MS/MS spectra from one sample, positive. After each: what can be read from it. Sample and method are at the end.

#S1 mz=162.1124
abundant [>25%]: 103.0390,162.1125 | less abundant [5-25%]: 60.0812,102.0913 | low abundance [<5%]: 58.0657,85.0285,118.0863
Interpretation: The ion is C7H16NO3+. Elutes at 0.4 min.
Peak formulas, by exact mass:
58.0657: C3H8N+
60.0812: C3H10N+
85.0285: C4H5O2+ (loss of C3H11NO)
102.0913: C5H12NO+ (loss of C2H4O2)
103.0390: C4H7O3+ (loss of C3H9N)
118.0863: C5H12NO2+ (loss of C2H4O)
162.1125: C7H16NO3+ (precursor)

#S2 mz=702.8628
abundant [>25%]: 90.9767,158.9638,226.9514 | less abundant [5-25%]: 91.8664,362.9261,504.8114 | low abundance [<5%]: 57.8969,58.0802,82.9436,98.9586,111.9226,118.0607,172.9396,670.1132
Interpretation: Unassigned. Elutes at 0.4 min.

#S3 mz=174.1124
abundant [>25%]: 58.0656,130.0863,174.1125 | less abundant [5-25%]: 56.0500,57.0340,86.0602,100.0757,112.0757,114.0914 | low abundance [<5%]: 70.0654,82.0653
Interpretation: Likely formula C8H15NO3 ([M+H]+, ion C8H16NO3+). Elutes at 0.4 min.
Peak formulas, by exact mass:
56.0500: C3H6N+
57.0340: C3H5O+
58.0656: C3H8N+
70.0654: C4H8N+
82.0653: C5H8N+ (loss of C3H8O3)
86.0602: C4H8NO+ (loss of C4H8O2)
100.0757: C5H10NO+ (loss of C3H6O2)
112.0757: C6H10NO+ (loss of C2H6O2)
114.0914: C6H12NO+ (loss of C2H4O2)
130.0863: C6H12NO2+ (loss of C2H4O)
174.1125: C8H16NO3+ (precursor)

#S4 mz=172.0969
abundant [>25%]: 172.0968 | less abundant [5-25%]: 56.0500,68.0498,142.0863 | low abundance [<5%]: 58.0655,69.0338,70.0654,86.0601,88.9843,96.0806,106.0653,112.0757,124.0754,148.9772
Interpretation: The ion is C8H14NO3+. Elutes at 0.5 min.
Peak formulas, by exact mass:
56.0500: C3H6N+
58.0655: C3H8N+
68.0498: C4H6N+
69.0338: C4H5O+
70.0654: C4H8N+
86.0601: C4H8NO+ (loss of C4H6O2)
96.0806: C6H10N+ (loss of C2H4O3)
106.0653: C7H8N+ (loss of CH6O3)
112.0757: C6H10NO+ (loss of C2H4O2)
124.0754: C7H10NO+ (loss of CH4O2)
142.0863: C7H12NO2+ (loss of CH2O)
172.0968: C8H14NO3+ (precursor)

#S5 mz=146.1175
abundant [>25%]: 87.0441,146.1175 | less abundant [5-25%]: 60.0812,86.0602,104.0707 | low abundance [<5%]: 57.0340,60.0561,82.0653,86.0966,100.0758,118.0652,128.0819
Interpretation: The ion is C7H16NO2+. Elutes at 0.5 min.
Peak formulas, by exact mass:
60.0812: C3H10N+ (loss of C4H6O2)
86.0602: C4H8NO+ (loss of C3H8O)
86.0966: C5H12N+ (loss of C2H4O2)
87.0441: C4H7O2+ (loss of C3H9N)
100.0758: C5H10NO+ (loss of C2H6O)
104.0707: C4H10NO2+ (loss of C3H6)
146.1175: C7H16NO2+ (precursor)

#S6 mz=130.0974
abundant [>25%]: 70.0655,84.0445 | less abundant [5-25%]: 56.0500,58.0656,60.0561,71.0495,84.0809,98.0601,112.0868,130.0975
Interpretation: Likely formula C5H11N3O ([M+H]+, ion C5H12N3O+). Elutes at 0.5 min.
Ranked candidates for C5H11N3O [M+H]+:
4-guanidinobutanal, N=C(N)NCCCC=O (29%)
2-hydroxypyrrolidine-1-carboximidamide, N=C(N)N1CCCC1O (15%)
other (56%)
Peak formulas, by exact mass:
56.0500: C3H6N+ (loss of C2H6N2O)
58.0656: C3H8N+ (loss of C2H4N2O)
70.0655: C4H8N+ (loss of CH4N2O)
71.0495: C4H7O+ (loss of CH5N3)
84.0445: C4H6NO+ (loss of CH6N2)
112.0868: C5H10N3+ (loss of H2O)
130.0975: C5H12N3O+ (precursor)

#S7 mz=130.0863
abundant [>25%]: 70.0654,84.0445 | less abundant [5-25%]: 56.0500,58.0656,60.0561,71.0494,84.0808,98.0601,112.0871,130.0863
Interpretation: The ion is C6H12NO2+. Elutes at 0.5 min.
Peak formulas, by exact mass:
56.0500: C3H6N+ (loss of C3H6O2)
58.0656: C3H8N+ (loss of C3H4O2)
70.0654: C4H8N+ (loss of C2H4O2)
71.0494: C4H7O+ (loss of C2H5NO)
84.0445: C4H6NO+ (loss of C2H6O)
84.0808: C5H10N+ (loss of CH2O2)
98.0601: C5H8NO+ (loss of CH4O)
130.0863: C6H12NO2+ (precursor)

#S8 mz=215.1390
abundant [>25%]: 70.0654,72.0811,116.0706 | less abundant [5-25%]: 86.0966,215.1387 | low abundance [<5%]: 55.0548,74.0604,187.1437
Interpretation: Valylproline, C10H18N2O3, [M+H]+, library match (level 2). SMILES CC(C)C(N)C(=O)N1CCCC1C(=O)O. Compound class: Carboxylic acids and derivatives. Elutes at 0.5 min.
Peak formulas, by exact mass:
55.0548: C4H7+
70.0654: C4H8N+ pyrrolinium (proline/pyrrolidine immonium)
72.0811: C4H10N+ valine immonium
74.0604: C3H8NO+
86.0966: C5H12N+
116.0706: C5H10NO2+ (loss of C5H9NO)
215.1387: C10H19N2O3+ (precursor)

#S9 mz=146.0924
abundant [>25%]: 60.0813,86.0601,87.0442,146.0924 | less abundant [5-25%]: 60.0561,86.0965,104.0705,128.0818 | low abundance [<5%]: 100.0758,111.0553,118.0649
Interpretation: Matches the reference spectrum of 4-guanidinobutanoic acid. Formula C5H11N3O2, ion [M+H]+, structure NC(N)=NCCCC(=O)O. (Organic acids and derivatives / Carboxylic acids and derivatives). Elutes at 0.5 min.
Peak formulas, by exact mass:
60.0813: C3H10N+ (loss of C2H2N2O2)
86.0601: C4H8NO+ (loss of CH4N2O)
87.0442: C4H7O2+ (loss of CH5N3)
104.0705: C4H10NO2+ (loss of CH2N2)
111.0553: C5H7N2O+ (loss of H2O + NH3)
128.0818: C5H10N3O+ (loss of H2O)
146.0924: C5H12N3O2+ (precursor)

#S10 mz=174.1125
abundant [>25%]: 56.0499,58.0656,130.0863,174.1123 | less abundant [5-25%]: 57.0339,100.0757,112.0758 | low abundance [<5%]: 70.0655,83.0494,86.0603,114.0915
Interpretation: Likely formula C8H15NO3 ([M+H]+, ion C8H16NO3+). Elutes at 0.8 min.
Peak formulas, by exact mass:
56.0499: C3H6N+
57.0339: C3H5O+
58.0656: C3H8N+
86.0603: C4H8NO+ (loss of C4H8O2)
100.0757: C5H10NO+ (loss of C3H6O2)
112.0758: C6H10NO+ (loss of C2H6O2)
130.0863: C6H12NO2+ (loss of C2H4O)
174.1123: C8H16NO3+ (precursor)

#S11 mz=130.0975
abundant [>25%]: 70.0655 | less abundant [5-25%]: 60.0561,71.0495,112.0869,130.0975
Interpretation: Likely formula C5H11N3O ([M+H]+, ion C5H12N3O+). Elutes at 0.9 min.
Ranked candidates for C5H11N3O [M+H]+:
4-guanidinobutanal, N=C(N)NCCCC=O (30%)
2-hydroxypyrrolidine-1-carboximidamide, N=C(N)N1CCCC1O (15%)
other (55%)
Peak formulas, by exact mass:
70.0655: C4H8N+ (loss of CH4N2O)
71.0495: C4H7O+ (loss of CH5N3)
112.0869: C5H10N3+ (loss of H2O)
130.0975: C5H12N3O+ (precursor)

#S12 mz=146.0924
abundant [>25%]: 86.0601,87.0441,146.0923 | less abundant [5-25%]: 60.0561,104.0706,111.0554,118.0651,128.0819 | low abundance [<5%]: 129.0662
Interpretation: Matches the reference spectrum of 4-guanidinobutanoic acid. Formula C5H11N3O2, ion [M+H]+, structure NC(N)=NCCCC(=O)O. Class: Organic acids and derivatives > Carboxylic acids and derivatives. Elutes at 0.9 min.
Peak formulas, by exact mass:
86.0601: C4H8NO+ (loss of CH4N2O)
87.0441: C4H7O2+ (loss of CH5N3)
104.0706: C4H10NO2+ (loss of CH2N2)
111.0554: C5H7N2O+ (loss of H2O + NH3)
128.0819: C5H10N3O+ (loss of H2O)
129.0662: C5H9N2O2+ (loss of NH3)
146.0923: C5H12N3O2+ (precursor)

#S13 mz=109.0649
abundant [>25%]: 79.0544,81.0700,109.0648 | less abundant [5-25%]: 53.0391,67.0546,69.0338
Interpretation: The ion is C7H9O+. Elutes at 2.3 min.
Peak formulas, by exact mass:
53.0391: C4H5+ (loss of C3H4O)
67.0546: C5H7+ (loss of C2H2O)
69.0338: C4H5O+ (loss of C3H4)
79.0544: C6H7+ (loss of CH2O)
81.0700: C6H9+ (loss of CO)
109.0648: C7H9O+ (precursor)

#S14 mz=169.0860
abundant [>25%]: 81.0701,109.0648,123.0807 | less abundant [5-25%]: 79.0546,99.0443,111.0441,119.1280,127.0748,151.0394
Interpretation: Likely formula C9H12O3 ([M+H]+, ion C9H13O3+). Elutes at 2.3 min.
Ranked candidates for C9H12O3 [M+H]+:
3-methyl-2-(3-oxobutyl)-2H-furan-5-one, CC(=O)CCC1OC(=O)C=C1C (36%)
3,5-dimethyl-5-(2-oxopropyl)furan-2-one, CC(=O)CC1(C)C=C(C)C(=O)O1 (10%)
CC(=O)CCC1=C(C)COC1=O (in silico) (5%)
other (49%)
Peak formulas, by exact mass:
79.0546: C6H7+ (loss of C3H6O3)
81.0701: C6H9+ (loss of C3H4O3)
99.0443: C5H7O2+ (loss of C4H6O)
109.0648: C7H9O+ (loss of C2H4O2)
111.0441: C6H7O2+ (loss of C3H6O)
123.0807: C8H11O+ (loss of CH2O2)
127.0748: C7H11O2+ (loss of C2H2O)

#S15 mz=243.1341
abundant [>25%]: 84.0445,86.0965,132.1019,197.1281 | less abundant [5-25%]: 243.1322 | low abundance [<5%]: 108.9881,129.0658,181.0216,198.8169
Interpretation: The ion is C11H19N2O4+. Class: Carboxylic acids and derivatives. Elutes at 2.3 min.
Peak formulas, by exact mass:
84.0445: C4H6NO+
86.0965: C5H12N+
129.0658: C5H9N2O2+
132.1019: C6H14NO2+
197.1281: C10H17N2O2+ (loss of CH2O2)
243.1322: C11H19N2O4+ (precursor)

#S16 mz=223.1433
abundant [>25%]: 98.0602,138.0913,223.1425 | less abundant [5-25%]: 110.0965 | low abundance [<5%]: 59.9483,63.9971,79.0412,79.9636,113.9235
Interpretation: The ion is C12H19N2O2+. Elutes at 2.3 min.
Peak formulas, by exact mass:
98.0602: C5H8NO+
110.0965: C7H12N+
138.0913: C8H12NO+ (loss of C4H7NO)
223.1425: C12H19N2O2+ (precursor)

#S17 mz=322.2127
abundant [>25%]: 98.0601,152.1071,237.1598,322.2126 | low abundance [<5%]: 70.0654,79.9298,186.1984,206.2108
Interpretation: Likely formula C17H27N3O3 ([M+H]+, ion C17H28N3O3+). Elutes at 2.5 min.
Peak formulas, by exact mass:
70.0654: C4H8N+
98.0601: C5H8NO+
152.1071: C9H14NO+
237.1598: C13H21N2O2+ (loss of C4H7NO)
322.2126: C17H28N3O3+ (precursor)

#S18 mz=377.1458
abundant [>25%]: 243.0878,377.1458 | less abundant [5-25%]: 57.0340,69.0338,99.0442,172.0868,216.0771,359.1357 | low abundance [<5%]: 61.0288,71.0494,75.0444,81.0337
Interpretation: [M+H]+ of Riboflavin (C17H20N4O6); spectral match. Cc1cc2nc3c(=O)[nH]c(=O)nc-3n(CC(O)C(O)C(O)CO)c2cc1C. Compound class: Pteridines and derivatives. Elutes at 2.5 min.
Peak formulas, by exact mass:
57.0340: C3H5O+
61.0288: C2H5O2+
69.0338: C4H5O+
71.0494: C4H7O+
75.0444: C3H7O2+
81.0337: C5H5O+
99.0442: C5H7O2+
172.0868: C10H10N3+
216.0771: C11H10N3O2+
243.0878: C12H11N4O2+
359.1357: C17H19N4O5+ (loss of H2O)
377.1458: C17H21N4O6+ (precursor)

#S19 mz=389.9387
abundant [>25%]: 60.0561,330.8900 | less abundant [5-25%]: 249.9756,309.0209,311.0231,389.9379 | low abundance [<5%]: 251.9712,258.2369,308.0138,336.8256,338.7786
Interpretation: No annotation. Elutes at 2.6 min.

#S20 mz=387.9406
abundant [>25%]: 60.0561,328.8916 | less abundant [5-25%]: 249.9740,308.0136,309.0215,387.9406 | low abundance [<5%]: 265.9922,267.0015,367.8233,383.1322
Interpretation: Likely formula C11H11Br2N5O ([M+H]+, ion C11H12Br2N5O+). Class: Carboxylic acids and derivatives. Elutes at 2.7 min.
Ranked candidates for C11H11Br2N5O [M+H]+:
cylindradine A, NC1=NC2c3[nH]c(Br)c(Br)c3C(=O)N3CCCC23N1 (17%)
Dibromoisophakellin, N=C1NC2c3c([nH]c(Br)c3Br)C(=O)N3CCCC23N1 (13%)
Dibromophakellin - CASMI2016 Category 1 - Challenge 6, NC1=NC2n3c(cc(Br)c3Br)C(=O)N3CCCC23N1 (6%)
other (64%)
Peak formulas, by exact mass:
249.9740: C10H7BrN2O+•
265.9922: C10H9BrN3O+
308.0136: C11H11BrN5O+ (loss of HBr)
309.0215: C11H12BrN5O+•
328.8916: C10H7Br2N2O+ (loss of CH5N3)
387.9406: C11H12Br2N5O+ (precursor)

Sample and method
Source given for the study: environmental samples
MS platform: Q Exactive
Study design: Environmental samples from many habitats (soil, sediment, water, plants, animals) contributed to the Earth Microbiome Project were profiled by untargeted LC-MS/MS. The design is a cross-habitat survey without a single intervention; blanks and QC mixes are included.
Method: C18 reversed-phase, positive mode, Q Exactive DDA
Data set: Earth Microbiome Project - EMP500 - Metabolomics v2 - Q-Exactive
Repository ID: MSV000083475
